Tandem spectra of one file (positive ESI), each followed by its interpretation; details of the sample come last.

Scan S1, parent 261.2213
- > 15 %: 261.2213 [C18H29O+ precursor]	243.2109 [C18H27+]	203.1797 [C15H23+]	177.1639 [C13H21+]	187.1484 [C14H19+]	95.0856 [C7H11+]	173.1328 [C13H17+]	109.1014 [C8H13+]	121.1013 [C9H13+]	107.0857 [C8H11+]
- ≤ 15 %: 147.1170 [C11H15+]	85.0650 [C5H9O+]	163.1483 [C12H19+]	109.0650 [C7H9O+]	149.1327 [C11H17+]	133.1013 [C10H13+]	161.1327 [C12H17+]	123.1169 [C9H15+]
-> Composition C18H29O+; not identified further. It comes off at 5.0 min.

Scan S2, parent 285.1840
- > 15 %: 285.1845 [C19H25O2+ precursor]	85.0650 [C5H9O+]	225.1279 [C16H17O+]	267.1740 [C19H23O+]
- ≤ 15 %: 207.1172 [C16H15+]	95.0856 [C7H11+]	239.2009	151.1119 [C10H15O+]	155.0855 [C12H11+]	225.1618	197.1328 [C15H17+]	187.1121 [C13H15O+]	159.1171 [C12H15+]	183.1173 [C14H15+]	81.0701 [C6H9+]	109.1014 [C8H13+]	173.1326 [C13H17+]	135.0805 [C9H11O+]
-> Composition C19H25O2+; not identified further. It comes off at 5.1 min.

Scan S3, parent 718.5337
- > 15 %: 89.0599 [C4H9O2+]	133.0861 [C6H13O3+]	85.1014 [C6H13+]	177.1124 [C8H17O4+]
- ≤ 15 %: 87.0443 [C4H7O2+]	117.0911 [C6H13O2+]	101.0599 [C5H9O2+]	718.5330 [C35H76NO13+ precursor]	97.1013 [C7H13+]	701.5057 [C35H73O13+]	99.1170 [C7H15+]	287.2583 [C17H35O3+]	243.2318 [C15H31O2+]	447.3472	131.0704 [C6H11O3+]	221.1387 [C10H21O5+]	155.1793	83.0858
-> Ion C35H76NO13+, likely [M+NH4]+ of C35H72O13; structure open. Likely class: Organooxygen compounds. It comes off at 5.2 min.
Ranked candidates for C35H72O13 [M+NH4]+: CCCCCCCCCCCOCCOCCOCCOCCOCCOCCOCCOCCOCCOCCOCCOCCO (48%) | none of these (52%)

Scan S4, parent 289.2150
- > 15 %: 289.2158 [C19H29O2+ precursor]	215.1435 [C15H19O+]	271.2055 [C19H27O+]	85.0650 [C5H9O+]	271.1696
- ≤ 15 %: 243.2109 [C18H27+]	229.1590 [C16H21O+]	243.1745 [C17H23O+]	95.0857 [C7H11+]	109.1014 [C8H13+]	159.1172 [C12H15+]	253.1947 [C19H25+]	163.1119 [C11H15O+]	133.1013 [C10H13+]	189.1274 [C13H17O+]	159.0805 [C11H11O+]	81.0701 [C6H9+]	197.1329
-> Composition C19H29O2+; not identified further. It comes off at 5.0 min.

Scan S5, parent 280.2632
- > 15 %: 95.0857 [C7H11+]	81.0702 [C6H9+]	245.2266 [C18H29+]	263.2370 [C18H31O+]	109.1014 [C8H13+]	280.2628 [C18H34NO+ precursor]	83.0858 [C6H11+]	97.1014 [C7H13+]	133.1013 [C10H13+]	121.1014 [C9H13+]	123.1170 [C9H15+]	147.1171 [C11H15+]	119.0857 [C9H11+]	93.0700 [C7H9+]	107.0857 [C8H11+]	161.1327	135.1170 [C10H15+]	150.0270
-> Composition C18H34NO+; not identified further. Likely class: Fatty Acyls. Possibly formed in the source. It comes off at 5.1 min.

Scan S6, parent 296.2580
- > 15 %: 279.2316 [C18H31O2+]	95.0856 [C7H11+]	121.1013 [C9H13+]	135.1169 [C10H15+]	233.2266 [C17H29+]	81.0701 [C6H9+]	153.1275 [C10H17O+]	261.2213 [C18H29O+]	107.0856 [C8H11+]	83.0858 [C6H11+]	296.2600 [C18H34NO2+ precursor]	109.1013 [C8H13+]	93.0700 [C7H9+]	243.2109 [C18H27+]	149.1326 [C11H17+]	79.0545 [C6H7+]	123.1169 [C9H15+]	97.1013 [C7H13+]
-> Composition C18H34NO2+; not identified further. It comes off at 5.2 min.

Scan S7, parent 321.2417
- > 15 %: 149.1328 [C11H17+]	303.2315 [C20H31O2+]	123.1169 [C9H15+]	109.1014 [C8H13+]	107.0857 [C8H11+]	285.2211 [C20H29O+]	321.2393 [C20H33O3+ precursor]	121.1013 [C9H13+]
- ≤ 15 %: 257.2268 [C19H29+]	135.1170 [C10H15+]	93.0701 [C7H9+]	95.0856 [C7H11+]	147.1172 [C11H15+]	81.0701 [C6H9+]	192.1830	119.0858 [C9H11+]	275.2364 [C19H31O+]	191.1796 [C14H23+]
-> Composition C20H33O3+; not identified further. Likely class: Prenol lipids. It comes off at 5.2 min.

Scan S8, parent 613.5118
- > 15 %: 115.0868 [C5H11N2O+]	613.5156 [C35H69N2O6+ precursor]	323.2693 [C19H35N2O2+]
- ≤ 15 %: 341.2805 [C19H37N2O3+]	116.0708 [C5H10NO2+]	324.2532 [C19H34NO3+]	305.2587 [C19H33N2O+]	318.2406	351.3011	89.0598	133.0974	141.0658	159.0766
-> Ion C35H69N2O6+, likely [M+H]+ of C35H68N2O6; structure open. Likely class: Carboxylic acids and derivatives. It comes off at 5.1 min.
Ranked candidates for C35H68N2O6 [M+H]+: CCCCCCCCCCCCCC(O)CC(=O)OC(CCCCCCCCCCC)CC(=O)NC(CCCN)C(=O)O (in silico) (20%) | none of these (80%)

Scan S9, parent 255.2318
- > 15 %: 219.2112 [C16H27+]	83.0858 [C6H11+]	135.1170 [C10H15+]	95.0856 [C7H11+]	97.1013 [C7H13+]	81.0701 [C6H9+]	121.1013 [C9H13+]	149.1327	237.2216 [C16H29O+]	107.0857 [C8H11+]	163.1484	109.1014 [C8H13+]	85.1014 [C6H13+]	97.0650 [C6H9O+]	93.0701 [C7H9+]	139.1119 [C9H15O+]	153.1276 [C10H17O+]	111.0805 [C7H11O+]
-> Composition C16H31O2+; not identified further. Likely class: Fatty Acyls. It comes off at 5.1 min.

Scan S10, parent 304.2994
- > 15 %: 304.2996 [C21H38N+ precursor]	91.0544 [C7H7+]	212.2375 [C14H30N+]
- ≤ 15 %: 85.0650
-> Composition C21H38N+; not identified further. Likely class: Benzene and substituted derivatives. It comes off at 5.2 min.

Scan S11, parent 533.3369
- > 15 %: 98.9843 [H4O4P+]
- ≤ 15 %: 155.0469 [C4H12O4P+]	211.1096 [C8H20O4P+]	267.1719 [C12H28O4P+]
-> Composition C24H55O8P2+; not identified further. Likely class: Organic phosphoric acids and derivatives. It comes off at 5.2 min.
Ranked candidates for C12H27O4P [2M+H]+: Tributyl phosphate, CCCCOP(=O)(OCCCC)OCCCC (30%) | Triisobutyl phosphate, CC(C)COP(=O)(OCC(C)C)OCC(C)C (9%) | none of these (61%)

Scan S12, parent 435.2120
- > 15 %: 321.1439 [C12H27NaO6P+]	146.9819 [C2H5NaO4P+]	115.0755 [C6H11O2+]
- ≤ 15 %: 221.0553 [C6H15NaO5P+]	435.2124 [C18H37NaO8P+ precursor]	203.0446 [C6H13NaO4P+]	89.0599 [C4H9O2+]	133.0860
-> Ion C18H37NaO8P+, likely [M+Na]+ of C18H37O8P; structure open. Likely class: Organic phosphoric acids and derivatives. It comes off at 5.2 min.
Ranked candidates for C18H37O8P [M+Na]+: bis(2-butoxyethyl) 2-(4-oxobutoxy)ethyl phosphate, CCCCOCCOP(=O)(OCCOCCCC)OCCOCCCC=O (11%) | CCCCOCCOP(=O)(OCCOCCCC)OCCOC(=O)CCC (in silico) (8%) | CCCCOCCOP(=O)(OCCOCCCC)OCCOC(=O)C(C)C (in silico) (3%) | none of these (78%)

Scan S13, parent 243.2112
- > 15 %: 243.2110 [C18H27+ precursor]	187.1484 [C14H19+]	173.1327 [C13H17+]
- ≤ 15 %: 159.1171 [C12H15+]	95.0857 [C7H11+]	109.1014 [C8H13+]	145.1014 [C11H13+]	121.1014 [C9H13+]	133.1013 [C10H13+]	147.1169 [C11H15+]	161.1327 [C12H17+]	201.1641 [C15H21+]	119.0856 [C9H11+]	149.1328 [C11H17+]	135.1171 [C10H15+]	81.0701 [C6H9+]	123.1168 [C9H15+]	83.0858 [C6H11+]
-> Composition C18H27+; not identified further. It comes off at 5.0 min.
Ranked candidates: CC(=CCO)C1=CC2=C(CCCC1)CCCC2(C)C as [M+H-H2O]+ (6%) | CC1=CCC2(O)C(C)(C)C3CC1C2(C)CC3=C(C)C as [M+H-H2O]+ (4%) | C=C1C=C2CCC3CCCC2(C3C)C2C1C2(C)C as [M+H]+ (3%) | none of these (87%)

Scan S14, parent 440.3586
- > 15 %: 89.0599 [C4H9O2+]	133.0860 [C6H13O3+]	85.1014 [C6H13+]	423.3320 [C22H47O7+]	283.1749 [C12H27O7+]	177.1123 [C8H17O4+]
- ≤ 15 %: 83.0858 [C6H11+]	229.2166 [C14H29O2+]	141.1638 [C10H21+]	273.2423	99.1169 [C7H15+]	195.1229	117.0911	87.0442	239.1492	221.1387
-> Ion C22H50NO7+, likely [M+NH4]+ of C22H46O7; structure open. Likely class: Organooxygen compounds. It comes off at 5.1 min.
Ranked candidates for C22H46O7 [M+NH4]+: CCCCCCCCCCOCCOCCOCCOCCOCCOCCO (45%) | CC(C)CCCCCCCOCCOCCOCCOCCOCCOCCO (6%) | none of these (49%)

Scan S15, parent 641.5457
- > 15 %: 115.0868 [C5H11N2O+]	641.5469 [C37H73N2O6+ precursor]	351.3013 [C21H39N2O2+]
- ≤ 15 %: 369.3118 [C21H41N2O3+]	116.0708 [C5H10NO2+]	352.2848 [C21H38NO3+]	333.2901 [C21H37N2O+]	133.0971	159.0767	141.0659	97.0762	305.2948
-> Ion C37H73N2O6+, likely [M+H]+ of C37H72N2O6; structure open. Likely class: Carboxylic acids and derivatives. It comes off at 5.1 min.
Ranked candidates for C37H72N2O6 [M+H]+: CCCCCCCCCCCCCC(O)CC(=O)OC(CCCCCCCCCCCCC)CC(=O)NC(CCCN)C(=O)O (in silico) (12%) | CC(C)CCCCCCCCCCC(O)CC(=O)OC(CCCCCCCCCCC(C)C)CC(=O)NC(CCCN)C(=O)O (in silico) (5%) | none of these (83%)

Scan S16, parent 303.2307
- > 15 %: 303.2315 [C20H31O2+ precursor]
- ≤ 15 %: 285.2208 [C20H29O+]	163.1120 [C11H15O+]	109.1014 [C8H13+]	273.2217 [C19H29O+]	107.0858 [C8H11+]	95.0857 [C7H11+]	285.1845	161.1329 [C12H17+]	81.0702 [C6H9+]	257.1900 [C18H25O+]	123.1171 [C9H15+]	189.1279 [C13H17O+]	97.1014 [C7H13+]	93.0701 [C7H9+]	119.0858 [C9H11+]	83.0858 [C6H11+]	267.2099 [C20H27+]
-> Best ion formula, uncertain: C20H31O2+. It comes off at 5.1 min.

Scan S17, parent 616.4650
- > 15 %: 89.0599 [C4H9O2+]	133.0861 [C6H13O3+]	85.1014 [C6H13+]	177.1124 [C8H17O4+]
- ≤ 15 %: 599.4388 [C30H63O11+]	117.0911 [C6H13O2+]	87.0443 [C4H7O2+]	616.4652 [C30H66NO11+ precursor]	83.0858 [C6H11+]	229.2165 [C14H29O2+]	141.1639	273.2426 [C16H33O3+]	221.1392 [C10H21O5+]	99.1169 [C7H15+]	447.3478	459.2820	131.0703 [C6H11O3+]	283.1750 [C12H27O7+]
-> Level 3: related to the [M+NH4]+ ion of Polidocanol, CCCCCCCCCCCCOCCOCCOCCOCCOCCOCCOCCOCCOCCO, with +O (+15.9949 Da). (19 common, 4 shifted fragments) Ion C30H66NO11+, neutral C30H62O11. Suggests an extra oxygen (hydroxylated or oxidized form). Treat the relationship as a lead only. It comes off at 5.1 min.

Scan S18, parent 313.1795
- > 15 %: 187.0756 [C12H11O2+]	100.0758	295.2264	139.1119 [C9H15O+]	121.1013 [C9H13+]	277.2163	313.1795 [C20H25O3+ precursor]	295.1711 [C20H23O2+]	223.1121 [C16H15O+]	81.0702 [C6H9+]
- ≤ 15 %: 95.0857 [C7H11+]	93.0701 [C7H9+]	267.1743 [C19H23O+]	109.1014 [C8H13+]	205.1013	277.1582 [C20H21O+]	268.2633	221.0964
-> Composition C20H25O3+; not identified further. It comes off at 5.0 min.

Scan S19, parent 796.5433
- > 15 %: 89.0599 [C4H9O2+]	133.0860 [C6H13O3+]	277.2160 [C18H29O2+]	87.0442 [C4H7O2+]	233.1902 [C16H25O+]	177.1124 [C8H17O4+]	121.0649 [C8H9O+]
- ≤ 15 %: 147.0806 [C10H11O+]	796.5429 [C40H78NO14+ precursor]	131.0704 [C6H11O3+]	165.0912 [C10H13O2+]	175.0970 [C8H15O4+]	779.5164 [C40H75O14+]	321.2419 [C20H33O3+]	149.0963 [C10H13O+]	260.1043	447.3475	259.2055
-> Ion C40H78NO14+, likely [M+NH4]+ of C40H74O14; structure open. Likely class: Benzene and substituted derivatives. It comes off at 5.2 min.
Ranked candidates for C40H74O14 [M+NH4]+: Triton X-100.13, CC(C)(C)CC(C)(C)c1ccc(OCCOCCOCCOCCOCCOCCOCCOCCOCCOCCOCCOCCOCCO)cc1 (48%) | CCCCCCCCc1ccc(OCCOCCOCCOCCOCCOCCOCCOCCOCCOCCOCCOCCOCCO)cc1 (15%) | none of these (37%)

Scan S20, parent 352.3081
- > 15 %: 89.0599	335.2792 [C18H39O5+]	195.1229 [C8H19O5+]	133.0861	85.1014 [C6H13+]
- ≤ 15 %: 177.1124	208.0608	162.0552	107.0704 [C4H11O3+]	151.0968 [C6H15O4+]	83.0858 [C6H11+]	141.1638	229.2167	99.1170	296.1120	81.0700	134.0602	95.0857
-> Ion C18H42NO5+, likely [M+NH4]+ of C18H38O5; structure open. Likely class: Organooxygen compounds. It comes off at 5.1 min.
Ranked candidates for C18H38O5 [M+NH4]+: 2-[2-[2-(2-decoxyethoxy)ethoxy]ethoxy]ethanol, CCCCCCCCCCOCCOCCOCCOCCO (37%) | 2-[2-[2-[2-(8-methylnonoxy)ethoxy]ethoxy]ethoxy]ethanol, CC(C)CCCCCCCOCCOCCOCCOCCO (5%) | none of these (58%)

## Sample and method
Organism or sample type: Amycolatopsis
Mass spectrometer: Q-Exactive
Study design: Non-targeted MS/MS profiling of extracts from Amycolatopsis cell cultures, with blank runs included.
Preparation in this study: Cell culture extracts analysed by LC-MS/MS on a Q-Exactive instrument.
Method: Q-Exactive LC-MS/MS
Material: cell culture extract
Data set: Amycolatopsis Extracts
Keywords: Amycolatopsis, LC-MS/MS, extracts
